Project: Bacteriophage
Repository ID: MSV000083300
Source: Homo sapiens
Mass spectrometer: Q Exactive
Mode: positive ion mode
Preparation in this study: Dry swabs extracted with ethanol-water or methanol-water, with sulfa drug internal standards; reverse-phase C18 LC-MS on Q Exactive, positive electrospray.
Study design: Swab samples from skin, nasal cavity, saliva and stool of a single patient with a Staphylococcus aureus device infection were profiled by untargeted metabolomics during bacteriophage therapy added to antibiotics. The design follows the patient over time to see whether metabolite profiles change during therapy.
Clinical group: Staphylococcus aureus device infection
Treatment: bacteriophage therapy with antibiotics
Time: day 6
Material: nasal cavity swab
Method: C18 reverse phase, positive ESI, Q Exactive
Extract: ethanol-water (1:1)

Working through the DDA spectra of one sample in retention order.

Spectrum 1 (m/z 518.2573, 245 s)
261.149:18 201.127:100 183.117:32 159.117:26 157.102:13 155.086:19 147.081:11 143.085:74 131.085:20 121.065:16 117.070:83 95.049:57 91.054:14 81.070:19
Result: Ion C24H40NO11+, likely [M+NH4]+ of C24H36O11; structure open. (p = 0.95).
Assigned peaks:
81.070 = C6H9+
91.054 = C7H7+
95.049 = C6H7O+
117.070 = C9H9+
121.065 = C8H9O+
131.085 = C10H11+
143.085 = C11H11+
147.081 = C10H11O+
155.086 = C12H11+
157.102 = C12H13+
159.117 = C12H15+
183.117 = C14H15+
201.127 = C14H17O+
261.149 = C16H21O3+

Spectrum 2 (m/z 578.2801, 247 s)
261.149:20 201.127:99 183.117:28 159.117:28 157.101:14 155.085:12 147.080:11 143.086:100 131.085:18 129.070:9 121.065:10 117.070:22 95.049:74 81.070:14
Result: Ion C26H44NO13+, likely [M+NH4]+ of C26H40O13; structure open. (p = 0.95).
Assigned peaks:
81.070 = C6H9+
95.049 = C6H7O+
117.070 = C9H9+
121.065 = C8H9O+
129.070 = C10H9+
131.085 = C10H11+
143.086 = C11H11+
147.080 = C10H11O+
155.085 = C12H11+
157.101 = C12H13+
159.117 = C12H15+
183.117 = C14H15+
201.127 = C14H17O+
261.149 = C16H21O3+

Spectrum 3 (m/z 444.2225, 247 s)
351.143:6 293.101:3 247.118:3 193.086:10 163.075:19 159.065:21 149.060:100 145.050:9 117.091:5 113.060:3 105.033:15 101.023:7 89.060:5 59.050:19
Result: Ion C21H34NO9+, likely [M+NH4]+ of C21H30O9; structure open. (p = 0.98).
Assigned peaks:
59.050 = C3H7O+
89.060 = C4H9O2+
101.023 = C4H5O3+
105.033 = C7H5O+
117.091 = C6H13O2+
145.050 = C6H9O4+
149.060 = C9H9O2+
159.065 = C7H11O4+
163.075 = C10H11O2+
193.086 = C11H13O3+
351.143 = C18H23O7+

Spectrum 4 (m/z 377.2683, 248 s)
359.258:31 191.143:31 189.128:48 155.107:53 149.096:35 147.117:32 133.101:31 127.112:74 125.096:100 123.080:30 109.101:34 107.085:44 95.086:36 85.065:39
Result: Level 4: C23H37O4+.
Assigned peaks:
85.065 = C5H9O+
95.086 = C7H11+
107.085 = C8H11+
109.101 = C8H13+
123.080 = C8H11O+
125.096 = C8H13O+
127.112 = C8H15O+
133.101 = C10H13+
147.117 = C11H15+
149.096 = C10H13O+
155.107 = C9H15O2+
189.128 = C13H17O+
191.143 = C13H19O+
359.258 = C23H35O3+

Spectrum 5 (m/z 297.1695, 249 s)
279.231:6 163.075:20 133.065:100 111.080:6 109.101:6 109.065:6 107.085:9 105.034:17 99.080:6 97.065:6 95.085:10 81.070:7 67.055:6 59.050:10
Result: Composition C16H25O5+; not identified further. (p = 0.92).
Assigned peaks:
59.050 = C3H7O+
67.055 = C5H7+
81.070 = C6H9+
95.085 = C7H11+
97.065 = C6H9O+
99.080 = C6H11O+
105.034 = C7H5O+
107.085 = C8H11+
109.065 = C7H9O+
109.101 = C8H13+
111.080 = C7H11O+
133.065 = C9H9O+
163.075 = C10H11O2+

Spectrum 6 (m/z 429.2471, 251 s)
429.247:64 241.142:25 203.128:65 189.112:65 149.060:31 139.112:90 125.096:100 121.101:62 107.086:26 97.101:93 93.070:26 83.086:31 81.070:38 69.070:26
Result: Composition C22H37O8+; not identified further. (p = 0.98).
Assigned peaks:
69.070 = C5H9+
81.070 = C6H9+
83.086 = C6H11+
93.070 = C7H9+
97.101 = C7H13+
107.086 = C8H11+
121.101 = C9H13+
125.096 = C8H13O+
139.112 = C9H15O+
149.060 = C9H9O2+
189.112 = C9H17O4+
203.128 = C10H19O4+
429.247 = precursor

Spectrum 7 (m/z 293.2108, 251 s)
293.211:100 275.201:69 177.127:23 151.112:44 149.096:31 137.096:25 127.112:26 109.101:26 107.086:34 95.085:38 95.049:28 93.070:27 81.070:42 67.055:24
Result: Composition C18H29O3+; not identified further. Likely class: Fatty Acyls. (p = 1.00).
Assigned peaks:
67.055 = C5H7+
81.070 = C6H9+
93.070 = C7H9+
95.049 = C6H7O+
95.085 = C7H11+
107.086 = C8H11+
109.101 = C8H13+
127.112 = C8H15O+
137.096 = C9H13O+
149.096 = C10H13O+
151.112 = C10H15O+
177.127 = C12H17O+
275.201 = C18H27O2+
293.211 = precursor

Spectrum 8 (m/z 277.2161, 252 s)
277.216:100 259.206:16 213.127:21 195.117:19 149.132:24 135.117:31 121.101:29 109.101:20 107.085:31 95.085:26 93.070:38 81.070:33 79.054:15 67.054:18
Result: Composition C18H29O2+; not identified further. (p = 1.00).
Assigned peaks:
67.054 = C5H7+
79.054 = C6H7+
81.070 = C6H9+
93.070 = C7H9+
95.085 = C7H11+
107.085 = C8H11+
109.101 = C8H13+
121.101 = C9H13+
135.117 = C10H15+
149.132 = C11H17+
259.206 = C18H27O+
277.216 = precursor

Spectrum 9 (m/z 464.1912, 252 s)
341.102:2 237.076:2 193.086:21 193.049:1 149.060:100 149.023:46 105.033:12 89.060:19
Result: Ion C23H30NO9+, likely [M+NH4]+ of C23H26O9; structure open. Likely class: Benzene and substituted derivatives. (p = 0.99).
Candidates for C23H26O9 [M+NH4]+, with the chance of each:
O=C(OCCOCCOC(=O)c1ccccc1C(=O)OCCOCCO)c1ccccc1 (in silico): 23%
none of these: 77%
Assigned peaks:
89.060 = C4H9O2+
105.033 = C7H5O+
149.023 = C8H5O3+
149.060 = C9H9O2+
193.086 = C11H13O3+

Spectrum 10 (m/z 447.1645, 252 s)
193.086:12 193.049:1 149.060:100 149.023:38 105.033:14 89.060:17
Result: Tentative composition C23H27O9+. Likely class: Benzene and substituted derivatives. (p = 0.90).
Assigned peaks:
89.060 = C4H9O2+
105.033 = C7H5O+
149.023 = C8H5O3+
149.060 = C9H9O2+
193.086 = C11H13O3+

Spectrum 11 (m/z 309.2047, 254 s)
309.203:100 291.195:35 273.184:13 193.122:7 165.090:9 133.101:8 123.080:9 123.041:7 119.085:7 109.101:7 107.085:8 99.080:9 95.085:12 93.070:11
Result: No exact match. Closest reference: FA 18:2;O3 ([M+H-2H2O]+ 293.2111), shifted by +15.9949 (+O). Ion formula C18H29O4+. The formula is firmer than the structure.
Assigned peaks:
93.070 = C7H9+
95.085 = C7H11+
99.080 = C6H11O+
107.085 = C8H11+
109.101 = C8H13+
119.085 = C9H11+
123.080 = C8H11O+
133.101 = C10H13+
273.184 = C18H25O2+
291.195 = C18H27O3+
309.203 = precursor

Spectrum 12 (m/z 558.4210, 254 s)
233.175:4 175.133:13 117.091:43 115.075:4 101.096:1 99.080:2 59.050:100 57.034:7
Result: C27H56O10, seen as [M+NH4]+; assigned to PPG (9), CC(O)COC(C)COC(C)COC(C)COC(C)COC(C)COC(C)COC(C)COC(C)CO. Likely class: Organooxygen compounds. (p = 0.97).
Candidates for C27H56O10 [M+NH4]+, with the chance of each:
PPG (9), CC(O)COC(C)COC(C)COC(C)COC(C)COC(C)COC(C)COC(C)COC(C)CO: 97%
none of these: 3%
Assigned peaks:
57.034 = C3H5O+
59.050 = C3H7O+
115.075 = C6H11O2+
117.091 = C6H13O2+
175.133 = C9H19O3+

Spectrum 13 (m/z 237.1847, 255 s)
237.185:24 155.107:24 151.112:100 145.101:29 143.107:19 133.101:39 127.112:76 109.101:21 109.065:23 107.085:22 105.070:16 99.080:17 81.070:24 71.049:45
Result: Composition C15H25O2+; not identified further. (p = 1.00).
Assigned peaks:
71.049 = C4H7O+
81.070 = C6H9+
99.080 = C6H11O+
105.070 = C8H9+
107.085 = C8H11+
109.065 = C7H9O+
109.101 = C8H13+
127.112 = C8H15O+
133.101 = C10H13+
143.107 = C8H15O2+
151.112 = C10H15O+
155.107 = C9H15O2+
237.185 = precursor

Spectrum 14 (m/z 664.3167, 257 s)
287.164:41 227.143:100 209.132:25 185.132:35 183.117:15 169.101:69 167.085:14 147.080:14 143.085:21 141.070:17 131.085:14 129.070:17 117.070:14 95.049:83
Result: Ion C30H50NO15+, likely [M+NH4]+ of C30H46O15; structure open. (p = 0.92).
Assigned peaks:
95.049 = C6H7O+
117.070 = C9H9+
129.070 = C10H9+
131.085 = C10H11+
141.070 = C11H9+
143.085 = C11H11+
147.080 = C10H11O+
167.085 = C13H11+
169.101 = C13H13+
183.117 = C14H15+
185.132 = C14H17+
209.132 = C16H17+
227.143 = C16H19O+
287.164 = C18H23O3+

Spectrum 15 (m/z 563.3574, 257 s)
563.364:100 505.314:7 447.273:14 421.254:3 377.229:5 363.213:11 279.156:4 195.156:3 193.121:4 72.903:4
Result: Unknown.

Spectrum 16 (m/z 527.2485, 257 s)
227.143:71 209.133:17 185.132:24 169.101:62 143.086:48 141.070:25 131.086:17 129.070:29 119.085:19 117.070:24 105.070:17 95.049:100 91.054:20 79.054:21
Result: Composition C26H39O11+; not identified further. (p = 0.98).
Assigned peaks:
79.054 = C6H7+
91.054 = C7H7+
95.049 = C6H7O+
105.070 = C8H9+
117.070 = C9H9+
119.085 = C9H11+
129.070 = C10H9+
131.086 = C10H11+
141.070 = C11H9+
143.086 = C11H11+
169.101 = C13H13+
185.132 = C14H17+
209.133 = C16H17+
227.143 = C16H19O+

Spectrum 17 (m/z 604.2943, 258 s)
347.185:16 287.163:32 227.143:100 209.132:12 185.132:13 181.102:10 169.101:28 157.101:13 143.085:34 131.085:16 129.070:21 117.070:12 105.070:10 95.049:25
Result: Ion C28H46NO13+, likely [M+NH4]+ of C28H42O13; structure open. (p = 0.99).
Assigned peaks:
95.049 = C6H7O+
105.070 = C8H9+
117.070 = C9H9+
129.070 = C10H9+
131.085 = C10H11+
143.085 = C11H11+
157.101 = C12H13+
169.101 = C13H13+
181.102 = C14H13+
185.132 = C14H17+
209.132 = C16H17+
227.143 = C16H19O+
287.163 = C18H23O3+
347.185 = C20H27O5+

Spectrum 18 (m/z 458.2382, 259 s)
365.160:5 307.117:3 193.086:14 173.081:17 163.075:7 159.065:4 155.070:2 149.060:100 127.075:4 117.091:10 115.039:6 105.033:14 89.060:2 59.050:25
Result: Ion C22H36NO9+, likely [M+NH4]+ of C22H32O9; structure open. (p = 0.95).
Assigned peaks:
59.050 = C3H7O+
105.033 = C7H5O+
115.039 = C5H7O3+
117.091 = C6H13O2+
127.075 = C7H11O2+
149.060 = C9H9O2+
163.075 = C10H11O2+
173.081 = C8H13O4+
193.086 = C11H13O3+
365.160 = C19H25O7+

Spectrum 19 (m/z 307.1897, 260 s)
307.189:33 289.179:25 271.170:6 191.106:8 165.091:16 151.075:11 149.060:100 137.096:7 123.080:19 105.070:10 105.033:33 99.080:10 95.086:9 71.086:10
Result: Tentative composition C18H27O4+. (p = 0.80).
Assigned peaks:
71.086 = C5H11+
95.086 = C7H11+
99.080 = C6H11O+
105.033 = C7H5O+
105.070 = C8H9+
123.080 = C8H11O+
137.096 = C9H13O+
149.060 = C9H9O2+
151.075 = C9H11O2+
165.091 = C10H13O2+
191.106 = C12H15O2+
271.170 = C18H23O2+
289.179 = C18H25O3+
307.189 = precursor

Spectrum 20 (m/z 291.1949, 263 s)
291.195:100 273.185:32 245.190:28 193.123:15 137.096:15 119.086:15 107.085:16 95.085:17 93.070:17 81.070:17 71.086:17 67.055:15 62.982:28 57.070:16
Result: Composition C18H27O3+; not identified further. (p = 1.00).
Assigned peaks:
57.070 = C4H9+
67.055 = C5H7+
71.086 = C5H11+
81.070 = C6H9+
93.070 = C7H9+
95.085 = C7H11+
107.085 = C8H11+
119.086 = C9H11+
137.096 = C9H13O+
193.123 = C12H17O2+
245.190 = C17H25O+
273.185 = C18H25O2+
291.195 = precursor
